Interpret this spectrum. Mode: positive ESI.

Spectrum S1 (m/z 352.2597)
strong (>30%): 98.096 [C6H12N+] 126.091 [C7H12NO+]
medium (5-30%): 112.112 [C7H14N+] 239.175 [C13H23N2O2+]
weak (<5%): 100.112 221.165
Call: Best ion formula, uncertain: C19H34N3O3+. Retention 5.1 min.

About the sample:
MS platform: Q Exactive
This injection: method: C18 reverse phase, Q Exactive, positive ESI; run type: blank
Study: Lab ETNP 2017 and 2018
